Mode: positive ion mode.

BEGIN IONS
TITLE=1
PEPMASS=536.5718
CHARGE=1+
57.070 30 C4H9+
58.074 10
69.069 9 C5H9+
71.085 24 C5H11+
88.074 14 C4H10NO+
282.289 9
284.294 53 C18H38NO+
285.296 19
340.361 11
536.577 100 C36H74NO+ precursor
END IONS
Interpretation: Ion C36H74NO+, likely [M+H]+ of C36H73NO; structure open. Likely class: Fatty Acyls. Retention time: 3.4 min.
Ranked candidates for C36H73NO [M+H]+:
30% N-octadecyloctadecanamide, CCCCCCCCCCCCCCCCCCNC(=O)CCCCCCCCCCCCCCCCC
5% CCCCCCCCCCCCCCCCCCNC(=O)CCCCCCCCCCCCCCC(C)C (in silico)
5% 16-methyl-N-(16-methylheptadecyl)heptadecanamide, CC(C)CCCCCCCCCCCCCCCNC(=O)CCCCCCCCCCCCCCC(C)C
60% other

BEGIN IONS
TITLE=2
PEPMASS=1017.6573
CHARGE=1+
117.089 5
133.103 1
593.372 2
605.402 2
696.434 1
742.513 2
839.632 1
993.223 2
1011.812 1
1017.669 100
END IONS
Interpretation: No confident match or formula. Retention time: 3.6 min.

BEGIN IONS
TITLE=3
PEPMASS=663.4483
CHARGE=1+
383.139 4 C22H24O4P+
495.270 17
496.258 14
517.342 4
551.329 28 C34H48O4P+
552.328 26
607.389 100 C38H56O4P+ (loss of C4H8)
608.393 35
609.404 15 C38H58O4P+ (loss of C4H6)
663.450 75 C42H64O4P+ precursor
END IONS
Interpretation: Level 3: C42H63O4P | [M+H]+ | Tris(2,4-di-tert-butylphenyl)phosphate or isomer | CC(C)(C)c1ccc(OP(=O)(Oc2ccc(C(C)(C)C)cc2C(C)(C)C)Oc2ccc(C(C)(C)C)cc2C(C)(C)C)c(C(C)(C)C)c1. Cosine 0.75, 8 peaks. Retention time: 3.8 min.

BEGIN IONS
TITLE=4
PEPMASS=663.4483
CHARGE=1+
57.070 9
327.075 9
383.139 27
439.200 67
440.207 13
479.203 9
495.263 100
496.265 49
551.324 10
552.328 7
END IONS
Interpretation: Unknown. Retention time: 3.8 min.

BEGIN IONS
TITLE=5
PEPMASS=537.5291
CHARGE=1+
57.069 6 C4H9+
61.076 3
71.084 4
85.102 5 C6H13+
95.084 7 C7H11+
212.240 3
281.296 14 C18H37N2+
282.281 100 C18H36NO+
283.283 42
284.286 4
END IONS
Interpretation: Composition C34H69N2O2+; not identified further. Retention time: 3.9 min.

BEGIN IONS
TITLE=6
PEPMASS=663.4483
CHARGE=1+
57.070 21
327.073 9
383.138 11 C22H24O4P+
439.202 51 C26H32O4P+
440.207 11
495.265 100 C30H40O4P+
496.269 36
497.270 7
551.328 21 C34H48O4P+
552.341 10
END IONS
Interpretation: [M+H]+ of C42H63O4P. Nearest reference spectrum Tris(2,4-di-tert-butylphenyl)phosphate, CC(C)(C)c1ccc(OP(=O)(Oc2ccc(C(C)(C)C)cc2C(C)(C)C)Oc2ccc(C(C)(C)C)cc2C(C)(C)C)c(C(C)(C)C)c1; the fit is partial, so an isomer is as likely. Retention time: 4.0 min.

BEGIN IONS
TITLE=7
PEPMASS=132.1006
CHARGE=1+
58.064 4 C3H8N+ (loss of C3H6O2)
59.072 3
60.081 10 C3H10N+ (loss of C3H4O2)
73.030 21 C3H5O2+ (loss of C3H9N)
75.032 4
77.943 2
92.024 3
116.047 2
119.987 4
132.102 100 C6H14NO2+ precursor
END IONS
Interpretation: Composition C6H14NO2+; not identified further. Retention time: 4.0 min.
Ranked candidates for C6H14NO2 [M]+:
4% 2-formyloxyethyl(trimethyl)azanium, C[N+](C)(C)CCOC=O
4% (2-hydroxy-3-oxopropyl)-trimethylazanium, C[N+](C)(C)CC(O)C=O
3% acetyloxymethyl(trimethyl)azanium, CC(=O)OC[N+](C)(C)C
89% other

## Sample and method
Species: Antarctic bacteria
Instrument: Agilent QTOF
Study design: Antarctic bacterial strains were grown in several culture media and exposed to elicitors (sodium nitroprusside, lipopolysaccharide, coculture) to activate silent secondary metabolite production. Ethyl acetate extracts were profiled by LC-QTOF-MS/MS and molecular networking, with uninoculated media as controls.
Treatment: untreated control
Medium: M1
Title: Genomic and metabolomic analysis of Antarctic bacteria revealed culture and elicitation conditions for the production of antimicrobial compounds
